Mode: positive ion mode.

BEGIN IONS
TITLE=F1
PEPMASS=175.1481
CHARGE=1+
81.0705 14 C6H9+ (loss of C7H10)
88.0223 6
91.0547 4 C7H7+ (loss of C6H12)
92.9499 2
93.0705 4 C7H9+ (loss of C6H10)
95.0860 11 C7H11+ (loss of C6H8)
105.0703 18 C8H9+ (loss of C5H10)
107.0859 7 C8H11+ (loss of C5H8)
113.0604 3
119.0858 54 C9H11+ (loss of C4H8)
130.0322 5
133.1014 67 C10H13+ (loss of C3H6)
147.1170 13 C11H15+ (loss of C2H4)
175.1482 100 precursor
END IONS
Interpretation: Composition C13H19+; not identified further. tR 7.0 min.
Possible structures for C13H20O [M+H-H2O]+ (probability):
  2,5,5-trimethyl-1,3,6,7-tetrahydronaphthalen-2-ol, CC1(O)CC=C2C(=CCCC2(C)C)C1 0.12
  CC1=CC2=CC(O)CC(C)(C)C2CC1 (in silico) 0.03
  not listed 0.85

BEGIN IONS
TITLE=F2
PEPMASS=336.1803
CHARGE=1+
135.0805 4
199.1118 10 C14H15O+ (loss of C4H11NO4)
213.1275 12 C15H17O+ (loss of C3H9NO4)
227.1433 5 C16H19O+ (loss of C2H7NO4)
239.1430 7 C17H19O+ (loss of CH7NO4)
241.1223 31 C16H17O2+ (loss of C2H9NO3)
255.1380 42 C17H19O2+ (loss of CH7NO3)
257.1533 5 C17H21O2+ (loss of CH5NO3)
259.0966 10 C15H15O4+ (loss of C3H11NO)
259.1328 19 C16H19O3+ (loss of C2H7NO2)
273.1485 8 C17H21O3+ (loss of CH5NO2)
283.1328 16 C18H19O3+ (loss of 2 H2O + NH3)
301.1434 100 C18H21O4+ (loss of H2O + NH3)
319.1540 88 C18H23O5+ (loss of NH3)
END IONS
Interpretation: C18H26NO5+; most likely C18H22O5 as [M+NH4]+. No structure assigned. tR 7.0 min.

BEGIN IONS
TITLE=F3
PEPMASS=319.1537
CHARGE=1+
147.0806 9 C10H11O+ (loss of C8H12O4)
199.1119 30 C14H15O+ (loss of C4H8O4)
213.1275 32 C15H17O+ (loss of C3H6O4)
223.1127 10 C16H15O+ (loss of C2H8O4)
227.1430 12 C16H19O+ (loss of C2H4O4)
239.1431 11 C17H19O+ (loss of CH4O4)
241.1223 56 C16H17O2+ (loss of C2H6O3)
255.1380 63 C17H19O2+ (loss of CH2O2 + H2O)
259.0966 21 C15H15O4+ (loss of C3H8O)
259.1328 36 C16H19O3+ (loss of C2H4O2)
273.1487 22 C17H21O3+ (loss of CH2O2)
283.1330 23 C18H19O3+ (loss of 2 H2O)
301.1434 100 C18H21O4+ (loss of H2O)
319.1532 50 precursor
END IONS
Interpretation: Composition C18H23O5+; not identified further. May be an in-source fragment of F2. tR 7.0 min.

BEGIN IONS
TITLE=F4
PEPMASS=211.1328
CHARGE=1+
95.0861 11 C7H11+ (loss of C5H8O3)
99.0446 36 C5H7O2+ (loss of C7H12O)
107.0860 19 C8H11+ (loss of C4H8O3)
119.0858 24 C9H11+ (loss of C3H8O3)
123.0807 12 C8H11O+ (loss of C4H8O2)
123.1170 15 C9H15+ (loss of C3H4O3)
125.0963 12 C8H13O+ (loss of C4H6O2)
133.1013 25 C10H13+ (loss of C2H6O3)
135.1170 51 C10H15+ (loss of C2H4O3)
147.1169 30 C11H15+ (loss of CH2O2 + H2O)
151.1119 100 C10H15O+ (loss of C2H4O2)
175.1122 11 C12H15O+ (loss of 2 H2O)
175.1483 28
193.1225 18 C12H17O2+ (loss of H2O)
END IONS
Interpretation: Composition C12H19O3+; not identified further. tR 7.0 min.

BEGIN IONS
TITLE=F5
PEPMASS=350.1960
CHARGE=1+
171.1168 40 C13H15+ (loss of C6H13NO5)
173.1326 87 C13H17+ (loss of C6H11NO5)
213.1641 33 C16H21+ (loss of C3H7NO5)
215.1793 28 C16H23+ (loss of C3H5NO5)
223.1486 27 C17H19+ (loss of C2H9NO5)
241.1590 56 C17H21O+ (loss of C2H7NO4)
260.2008 70 C17H26NO+ (loss of C2H2O4)
269.1536 36 C18H21O2+ (loss of CH7NO3)
286.1806 46 C18H24NO2+ (loss of CH2O2 + H2O)
297.1486 71 C19H21O3+ (loss of 2 H2O + NH3)
304.1907 52 C18H26NO3+ (loss of CH2O2)
315.1568 35
333.1691 72
350.1970 100 precursor
END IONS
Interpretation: Composition C19H28NO5+; not identified further. tR 7.0 min.

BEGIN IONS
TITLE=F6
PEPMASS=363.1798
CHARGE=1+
215.1070 11 C14H15O2+ (loss of C6H12O4)
225.1283 11 C16H17O+ (loss of C4H10O5)
243.1386 13 C16H19O2+ (loss of C4H8O4)
257.1547 16 C17H21O2+ (loss of C3H6O4)
285.1492 17 C18H21O3+ (loss of C2H6O3)
299.1646 28 C19H23O3+ (loss of CH2O2 + H2O)
303.1240 10 C17H19O5+ (loss of C3H8O)
317.1387 12 C18H21O5+ (loss of C2H6O)
317.1757 22 C19H25O4+ (loss of CH2O2)
327.1599 20 C20H23O4+ (loss of 2 H2O)
331.1175 16
331.1549 10 C19H23O5+ (loss of CH4O)
345.1703 40 C20H25O5+ (loss of H2O)
363.1795 100 precursor
END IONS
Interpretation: Composition C20H27O6+; not identified further. tR 7.0 min.

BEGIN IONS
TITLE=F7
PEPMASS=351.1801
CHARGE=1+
161.0965 23 C11H13O+ (loss of C8H14O5)
171.1173 24 C13H15+ (loss of C6H12O6)
185.0964 23 C13H13O+ (loss of C6H14O5)
231.1384 27 C15H19O2+ (loss of C4H8O4)
245.1171 28 C15H17O3+ (loss of C4H10O3)
273.1124 23 C16H17O4+ (loss of C3H10O2)
273.1483 30 C17H21O3+ (loss of C2H6O3)
287.1647 33 C18H23O3+ (loss of CH2O2 + H2O)
305.1749 27 C18H25O4+ (loss of CH2O2)
315.1593 28 C19H23O4+ (loss of 2 H2O)
319.1161 25
333.1325 25
333.1700 58 C19H25O5+ (loss of H2O)
351.1798 100 precursor
END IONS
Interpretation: Composition C19H27O6+; not identified further. tR 7.1 min.

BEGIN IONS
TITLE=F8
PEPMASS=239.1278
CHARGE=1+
101.0602 3
105.0340 100 C7H5O+ (loss of C6H14O3)
121.1015 7 C9H13+ (loss of C4H6O4)
123.0807 27 C8H11O+ (loss of C5H8O3)
163.0754 85 C10H11O2+ (loss of C3H8O2)
163.1115 3
181.1222 2
END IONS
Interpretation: C13H19O4+; most likely C13H18O4 as [M+H]+. No structure assigned. tR 7.1 min.

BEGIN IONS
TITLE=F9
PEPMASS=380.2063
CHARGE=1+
257.1552 18 C17H21O2+ (loss of C3H9NO4)
271.1697 21 C18H23O2+ (loss of C2H7NO4)
281.1525 21
285.1487 25 C18H21O3+ (loss of C2H9NO3)
299.1647 57 C19H23O3+ (loss of CH7NO3)
303.1595 24 C18H23O4+ (loss of C2H7NO2)
317.1750 59 C19H25O4+ (loss of CH5NO2)
327.1594 44 C20H23O4+ (loss of 2 H2O + NH3)
345.1330 21
345.1704 100 C20H25O5+ (loss of H2O + NH3)
348.1819 18 C19H26NO5+ (loss of CH4O)
363.1425 22
363.1810 99 C20H27O6+ (loss of NH3)
380.2095 19 precursor
END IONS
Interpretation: C20H30NO6+; most likely C20H26O6 as [M+NH4]+. No structure assigned. tR 7.1 min.

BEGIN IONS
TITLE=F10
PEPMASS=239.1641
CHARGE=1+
101.0602 12 C5H9O2+ (loss of C9H14O)
105.0340 36 C7H5O+ (loss of C7H18O2)
121.1015 23 C9H13+ (loss of C5H10O3)
123.0807 100 C8H11O+ (loss of C6H12O2)
139.1118 6 C9H15O+ (loss of C5H8O2)
145.1013 3
161.1327 4
163.0755 34
163.1119 10 C11H15O+ (loss of C3H8O2)
181.1225 9 C11H17O2+ (loss of C3H6O)
185.1327 3
203.1433 4
221.1536 3
239.1637 4 precursor
END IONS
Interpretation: Composition C14H23O3+; not identified further. tR 7.2 min.

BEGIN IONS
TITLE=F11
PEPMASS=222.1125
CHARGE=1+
101.0602 11 C5H9O2+ (loss of C7H7NO)
122.0603 6 C7H8NO+ (loss of C5H8O2)
123.0805 4
124.0843 4
134.0602 100 C8H8NO+ (loss of C4H8O2)
135.0682 3
136.0757 4
152.0167 11
194.0813 65 C10H12NO3+ (loss of C2H4)
222.1120 100 precursor
END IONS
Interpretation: Composition C12H16NO3+; not identified further. tR 7.2 min.

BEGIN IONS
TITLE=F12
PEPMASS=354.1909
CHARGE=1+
131.0857 23 C10H11+
171.1170 15 C13H15+ (loss of C5H13NO6)
173.1325 36 C13H17+ (loss of C5H11NO6)
177.0909 22 C11H13O2+ (loss of C7H15NO4)
217.1222 23 C14H17O2+ (loss of C4H11NO4)
245.1537 38 C16H21O2+ (loss of C2H7NO4)
259.1331 42 C16H19O3+ (loss of C2H9NO3)
273.1487 30 C17H21O3+ (loss of CH7NO3)
277.1438 16 C16H21O4+ (loss of C2H7NO2)
291.1593 33 C17H23O4+ (loss of CH5NO2)
301.1438 33 C18H21O4+ (loss of 2 H2O + NH3)
319.1544 100 C18H23O5+ (loss of H2O + NH3)
319.1903 14
337.1647 64 C18H25O6+ (loss of NH3)
END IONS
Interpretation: C18H28NO6+; most likely C18H24O6 as [M+NH4]+. No structure assigned. tR 7.2 min.

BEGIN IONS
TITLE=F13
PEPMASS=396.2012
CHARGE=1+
255.1382 29 C17H19O2+ (loss of C3H11NO5)
273.1493 19 C17H21O3+ (loss of C3H9NO4)
283.1339 31 C18H19O3+ (loss of C2H11NO4)
287.1646 21 C18H23O3+ (loss of C2H7NO4)
301.1437 37 C18H21O4+ (loss of C2H9NO3)
315.1594 42 C19H23O4+ (loss of CH7NO3)
319.1543 45 C18H23O5+ (loss of C2H7NO2)
329.1387 28 C19H21O5+ (loss of CH9NO2)
333.1698 48 C19H25O5+ (loss of CH5NO2)
343.1542 39 C20H23O5+ (loss of 2 H2O + NH3)
347.1484 47
361.1645 100 C20H25O6+ (loss of H2O + NH3)
361.2029 21
379.1761 96 C20H27O7+ (loss of NH3)
END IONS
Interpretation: C20H30NO7+; most likely C20H26O7 as [M+NH4]+. No structure assigned. tR 7.2 min.

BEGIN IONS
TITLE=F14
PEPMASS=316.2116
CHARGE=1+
81.0705 25 C6H9+
95.0860 38 C7H11+
121.0651 20 C8H9O+ (loss of C8H21NO4)
121.1015 19 C9H13+ (loss of C7H17NO5)
123.0807 20 C8H11O+ (loss of C8H19NO4)
139.0755 44 C8H11O2+ (loss of C8H19NO3)
151.0754 22 C9H11O2+ (loss of C7H19NO3)
153.0911 19 C9H13O2+ (loss of C7H17NO3)
199.1481 27 C15H19+ (loss of CH11NO5)
217.1588 43 C15H21O+ (loss of CH9NO4)
235.1693 100 C15H23O2+ (loss of CH7NO3)
263.1642 40 C16H23O3+ (loss of 2 H2O + NH3)
281.1745 59 C16H25O4+ (loss of H2O + NH3)
299.1849 24
END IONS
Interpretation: C16H30NO5+; most likely C16H26O5 as [M+NH4]+. No structure assigned. tR 7.2 min.

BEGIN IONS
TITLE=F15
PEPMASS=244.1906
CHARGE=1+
81.0704 12 C6H9+ (loss of C7H17NO3)
83.0860 10 C6H11+ (loss of C7H15NO3)
93.0702 5 C7H9+ (loss of C6H17NO3)
95.0859 10 C7H11+ (loss of C6H15NO3)
97.1015 7 C7H13+ (loss of C6H13NO3)
107.0857 9 C8H11+ (loss of C5H15NO3)
121.1012 8 C9H13+ (loss of C4H13NO3)
163.1478 20 C12H19+ (loss of CH7NO3)
173.1323 6 C13H17+ (loss of H9NO3)
180.1744 37 C12H22N+ (loss of CH2O2 + H2O)
181.1583 7 C12H21O+ (loss of CH5NO2)
198.1850 6 C12H24NO+ (loss of CH2O2)
208.1692 10 C13H22NO+ (loss of 2 H2O)
226.1797 100 C13H24NO2+ (loss of H2O)
END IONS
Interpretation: C13H26NO3+; most likely C13H25NO3 as [M+H]+. No structure assigned. tR 7.3 min.
Possible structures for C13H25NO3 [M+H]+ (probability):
  13-amino-13-oxotridecanoic acid, NC(=O)CCCCCCCCCCCC(=O)O (in silico) 0.21
  not listed 0.79

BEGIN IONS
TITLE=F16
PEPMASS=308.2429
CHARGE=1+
81.0706 24 C6H9+
97.0655 8 C6H9O+
99.0809 50 C6H11O+
101.0967 14 C6H13O+
113.0964 7 C7H13O+ (loss of C8H21NO4)
115.0757 38 C6H11O2+ (loss of C9H23NO3)
117.0913 16 C6H13O2+ (loss of C9H21NO3)
135.0806 11 C9H11O+ (loss of C6H23NO4)
157.1224 100 C9H17O2+ (loss of C6H17NO3)
175.1332 7 C9H19O3+ (loss of C6H15NO2)
199.0971 8
227.1270 7
267.1763 27
291.2165 46 C15H31O5+ (loss of NH3)
END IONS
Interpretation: C15H34NO5+; most likely C15H30O5 as [M+NH4]+. No structure assigned. tR 7.4 min.

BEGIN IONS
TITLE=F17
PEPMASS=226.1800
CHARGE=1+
81.0705 24 C6H9+ (loss of C7H15NO2)
83.0861 22 C6H11+ (loss of C7H13NO2)
93.0704 10 C7H9+ (loss of C6H15NO2)
95.0860 21 C7H11+ (loss of C6H13NO2)
97.1017 15 C7H13+ (loss of C6H11NO2)
107.0859 17 C8H11+ (loss of C5H13NO2)
121.1015 17 C9H13+ (loss of C4H11NO2)
124.1123 8 C8H14N+ (loss of C5H10O2)
163.1482 31 C12H19+ (loss of CH5NO2)
173.1325 8 C13H17+ (loss of 2 H2O + NH3)
180.1748 73 C12H22N+ (loss of CH2O2)
181.1588 12 C12H21O+ (loss of CH3NO)
198.1853 9
226.1801 100 precursor
END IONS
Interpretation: Level 3: related to the [M+H-H2O]+ ion of Brassylic acid, O=C(O)CCCCCCCCCCCC(=O)O, with +HN -O (-0.9840 Da). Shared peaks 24, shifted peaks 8. Ion formula C13H24NO2+. Suggests O replaced by NH (such as acid to amide). The scaffold is a hypothesis. Possibly an in-source product of F15. tR 7.4 min.

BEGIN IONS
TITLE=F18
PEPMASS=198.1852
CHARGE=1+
81.0706 29 C6H9+ (loss of C6H15NO)
83.0862 59 C6H11+ (loss of C6H13NO)
91.0548 27 C7H7+ (loss of C5H17NO)
95.0861 22 C7H11+ (loss of C5H13NO)
97.0653 18 C6H9O+ (loss of C6H15N)
97.1017 45 C7H13+ (loss of C5H11NO)
100.0762 21 C5H10NO+ (loss of C7H14)
107.0860 22 C8H11+ (loss of C4H13NO)
111.0808 21 C7H11O+ (loss of C5H13N)
114.0917 23 C6H12NO+ (loss of C6H12)
121.1014 21 C9H13+ (loss of C3H11NO)
163.1482 88 C12H19+ (loss of H2O + NH3)
181.1589 50 C12H21O+ (loss of NH3)
198.1854 100 precursor
END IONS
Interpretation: Composition C12H24NO+; not identified further. tR 7.4 min.

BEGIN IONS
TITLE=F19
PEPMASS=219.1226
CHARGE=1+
75.0447 17 C3H7O2+ (loss of C7H12O3)
89.0240 19 C3H5O3+ (loss of C7H14O2)
103.0758 100 C5H11O2+ (loss of C5H8O3)
117.0550 74 C5H9O3+ (loss of C5H10O2)
121.1019 6 C9H13+ (loss of CH6O5)
123.0809 8 C8H11O+ (loss of C2H8O4)
131.0859 14
145.1014 9
159.0807 12
159.1169 13
161.1329 5
173.0959 6
173.1325 10
201.1281 7
END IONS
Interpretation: C10H19O5+; most likely C10H18O5 as [M+H]+. No structure assigned. tR 7.4 min.
Possible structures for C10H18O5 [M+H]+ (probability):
  diethyl 2-ethoxy-2-methylpropanedioate, CCOC(=O)C(C)(OCC)C(=O)OCC 0.07
  ethyl 4,4-diethoxy-2-oxobutanoate, CCOC(=O)C(=O)CC(OCC)OCC 0.07
  ethyl 4,4-diethoxy-3-oxobutanoate, CCOC(=O)CC(=O)C(OCC)OCC 0.04
  not listed 0.82

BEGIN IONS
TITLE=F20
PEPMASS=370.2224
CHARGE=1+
187.1120 6 C13H15O+ (loss of C6H17NO5)
205.1225 11 C13H17O2+ (loss of C6H15NO4)
215.1066 7
233.1174 12
251.1278 10 C14H19O4+ (loss of C5H13NO2)
261.1127 4
275.1280 4
317.1743 5
321.1331 4
335.1516 5
335.1852 100 C19H27O5+ (loss of H2O + NH3)
353.1582 5
353.1957 13 C19H29O6+ (loss of NH3)
370.2238 7 precursor
END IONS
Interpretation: C19H32NO6+; most likely C19H28O6 as [M+NH4]+. No structure assigned. tR 7.4 min.

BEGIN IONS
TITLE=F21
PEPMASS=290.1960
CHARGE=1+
81.0705 15 C6H9+
85.0654 13 C5H9O+
111.0445 13 C6H7O2+ (loss of C8H21NO3)
135.1169 16 C10H15+ (loss of C4H13NO5)
139.0755 14 C8H11O2+ (loss of C6H17NO3)
149.1325 13 C11H17+ (loss of C3H11NO5)
159.1169 38 C12H15+ (loss of C2H13NO5)
177.1275 100 C12H17O+ (loss of C2H11NO4)
195.1381 23 C12H19O2+ (loss of C2H9NO3)
205.1225 18 C13H17O2+ (loss of CH11NO3)
209.1538 81 C13H21O2+ (loss of CH7NO3)
223.1329 38 C13H19O3+ (loss of CH9NO2)
237.1485 18 C14H21O3+ (loss of 2 H2O + NH3)
255.1592 20 C14H23O4+ (loss of H2O + NH3)
END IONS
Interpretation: Composition C14H28NO5+; not identified further. tR 7.4 min.

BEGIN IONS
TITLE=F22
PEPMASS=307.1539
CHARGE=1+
107.0859 52 C8H11+
153.0912 19 C9H13O2+ (loss of C8H10O3)
201.1276 18 C14H17O+ (loss of C3H6O4)
203.1430 16 C14H19O+ (loss of C3H4O4)
219.1381 25 C14H19O2+ (loss of C3H4O3)
229.1224 20 C15H17O2+ (loss of C2H6O3)
243.1380 22 C16H19O2+ (loss of CH2O2 + H2O)
261.1500 19 C16H21O3+ (loss of CH2O2)
261.1845 30
271.1331 22 C17H19O3+ (loss of 2 H2O)
275.1283 17 C16H19O4+ (loss of CH4O)
289.1440 20 C17H21O4+ (loss of H2O)
289.1806 15
307.1532 100 precursor
END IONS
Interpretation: Composition C17H23O5+; not identified further. tR 7.4 min.
Possible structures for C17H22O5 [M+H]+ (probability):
  Tenulin, CC1CC2OC(=O)C3(C)C2C(OC3(C)O)C2(C)C(=O)C=CC12 0.28
  COC(=O)C1(C)CCCC2(C)C3=CC(=O)OCC34OC4CC12 0.10
  not listed 0.62

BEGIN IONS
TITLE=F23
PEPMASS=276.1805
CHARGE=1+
109.1016 8 C8H13+ (loss of C5H13NO5)
111.0444 21 C6H7O2+ (loss of C7H19NO3)
111.0807 4 C7H11O+ (loss of C6H15NO4)
135.1171 7 C10H15+ (loss of C3H11NO5)
145.1013 4 C11H13+ (loss of C2H13NO5)
147.1171 4 C11H15+ (loss of C2H11NO5)
153.1275 18 C10H17O+ (loss of C3H9NO4)
163.1118 25 C11H15O+ (loss of C2H11NO4)
173.0962 6 C12H13O+ (loss of CH13NO4)
181.1224 39 C11H17O2+ (loss of C2H9NO3)
191.1068 47 C12H15O2+ (loss of CH11NO3)
209.1173 16 C12H17O3+ (loss of CH9NO2)
227.1279 100 C12H19O4+ (loss of CH7NO)
241.1435 35 C13H21O4+ (loss of H2O + NH3)
END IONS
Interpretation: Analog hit: 4-Oxododecanedioic acid | O=C(O)CCCCCCCC(=O)CCC(=O)O | [M+NH4]+ | delta +14.0157 | +CH2. 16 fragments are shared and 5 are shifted. Ion C13H26NO5+, neutral C13H22O5. The scaffold is a hypothesis. tR 7.5 min.

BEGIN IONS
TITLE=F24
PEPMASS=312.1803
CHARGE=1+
139.0391 16 C7H7O3+ (loss of C9H19NO2)
155.1068 100 C9H15O2+ (loss of C7H11NO3)
193.0864 23 C11H13O3+ (loss of C5H13NO2)
217.1224 11 C14H17O2+ (loss of C2H9NO3)
219.1011 10
231.1376 10 C15H19O2+ (loss of CH7NO3)
234.1208 11
237.1122 55 C13H17O4+ (loss of C3H9NO)
249.1487 14 C15H21O3+ (loss of CH5NO2)
263.1282 9 C15H19O4+ (loss of CH7NO)
277.1434 28 C16H21O4+ (loss of H2O + NH3)
280.1257 9
294.1420 8
295.1543 53 C16H23O5+ (loss of NH3)
END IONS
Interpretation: C16H26NO5+; most likely C16H22O5 as [M+NH4]+. No structure assigned. tR 7.5 min.

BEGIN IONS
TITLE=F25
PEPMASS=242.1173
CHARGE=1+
105.0340 100 C7H5O+ (loss of C8H11NO)
106.0374 3
113.0602 5 C6H9O2+ (loss of C9H7N)
164.0791 2
166.0838 3
207.1385 2
242.1184 33 precursor
END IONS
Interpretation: Composition C15H16NO2+; not identified further. tR 7.5 min.

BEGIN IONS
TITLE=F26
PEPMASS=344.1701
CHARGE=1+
123.0439 12 C7H7O2+
139.0391 62 C7H7O3+
147.0806 17 C10H11O+ (loss of C6H15NO6)
161.0967 15 C11H13O+ (loss of C5H13NO6)
167.0704 26 C9H11O3+ (loss of C7H15NO4)
193.0862 100 C11H13O3+ (loss of C5H13NO4)
207.1016 41 C12H15O3+ (loss of C4H11NO4)
221.1174 26 C13H17O3+ (loss of C3H9NO4)
231.1022 22 C14H15O3+ (loss of C2H11NO4)
249.1122 19 C14H17O4+ (loss of C2H9NO3)
249.1484 15 C15H21O3+ (loss of CH5NO4)
277.1432 13
295.1180 69 C15H19O6+ (loss of CH7NO)
295.1540 13
END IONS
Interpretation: C16H26NO7+; most likely C16H22O7 as [M+NH4]+. No structure assigned. tR 7.5 min.

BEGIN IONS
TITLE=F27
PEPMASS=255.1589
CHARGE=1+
81.0340 6 C5H5O+ (loss of C9H18O3)
95.0497 100 C6H7O+ (loss of C8H16O3)
95.0860 5 C7H11+ (loss of C7H12O4)
123.0808 4 C8H11O+ (loss of C6H12O3)
127.0756 61 C7H11O2+ (loss of C7H12O2)
145.1010 7 C11H13+ (loss of C3H10O4)
149.0598 9
159.1167 7 C12H15+ (loss of C2H8O4)
177.1276 5 C12H17O+ (loss of C2H6O3)
187.1119 4 C13H15O+ (loss of CH8O3)
205.1225 20 C13H17O2+ (loss of CH6O2)
223.1328 13 C13H19O3+ (loss of CH4O)
237.1483 7 C14H21O3+ (loss of H2O)
255.1596 4 precursor
END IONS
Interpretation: Composition C14H23O4+; not identified further. tR 7.6 min.

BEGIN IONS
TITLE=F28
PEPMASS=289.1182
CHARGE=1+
90.9773 6
179.1056 6
190.1154 4
203.1183 4 C12H15N2O+ (loss of C3H2O3)
211.1118 3
214.0738 4 C12H10N2O2+•
229.1231 3
236.1727 4
243.1131 18 C14H15N2O2+ (loss of CH2O2)
243.1386 4
261.1238 9 C14H17N2O3+ (loss of CO)
271.1076 31 C15H15N2O3+ (loss of H2O)
271.1330 5
289.1182 100 precursor
END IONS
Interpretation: C15H17N2O4+; most likely C15H16N2O4 as [M+H]+. No structure assigned. tR 7.6 min.

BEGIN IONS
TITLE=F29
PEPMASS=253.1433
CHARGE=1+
83.0862 44 C6H11+ (loss of C8H10O4)
105.0340 72 C7H5O+ (loss of C7H16O3)
107.0861 45 C8H11+ (loss of C6H10O4)
119.0857 43 C9H11+ (loss of C5H10O4)
133.0650 37 C9H9O+ (loss of C5H12O3)
133.1011 30 C10H13+ (loss of C4H8O4)
147.0807 31 C10H11O+ (loss of C4H10O3)
147.1169 48 C11H15+ (loss of C3H6O4)
189.1275 46 C13H17O+ (loss of CH2O2 + H2O)
193.1227 37 C12H17O2+ (loss of C2H4O2)
207.1379 61 C13H19O2+ (loss of CH2O2)
217.1229 30 C14H17O2+ (loss of 2 H2O)
235.1330 60 C14H19O3+ (loss of H2O)
253.1438 100 precursor
END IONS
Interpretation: C14H21O4+; most likely C14H20O4 as [M+H]+. No structure assigned. tR 7.6 min.

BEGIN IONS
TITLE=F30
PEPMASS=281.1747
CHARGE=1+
121.1012 29 C9H13+ (loss of C7H12O4)
133.1013 27 C10H13+ (loss of C6H12O4)
161.0962 29 C11H13O+ (loss of C5H12O3)
175.1121 31 C12H15O+ (loss of C4H10O3)
177.0911 23 C11H13O2+ (loss of C5H12O2)
203.1082 37
203.1436 35 C14H19O+ (loss of C2H6O3)
221.1173 33 C13H17O3+ (loss of C3H8O)
235.1326 32 C14H19O3+ (loss of C2H6O)
235.1694 40 C15H23O2+ (loss of CH2O2)
245.1532 29
249.1120 31
263.1645 77 C16H23O3+ (loss of H2O)
281.1740 100 precursor
END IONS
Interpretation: Composition C16H25O4+; not identified further. tR 7.6 min.

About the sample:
Source given for the study: environmental samples
Acquired on: Q Exactive
Setting: surface seawater, pier
Method: acidic mobile phase
Material: seawater dissolved organic matter
Study: 2D-DOM I
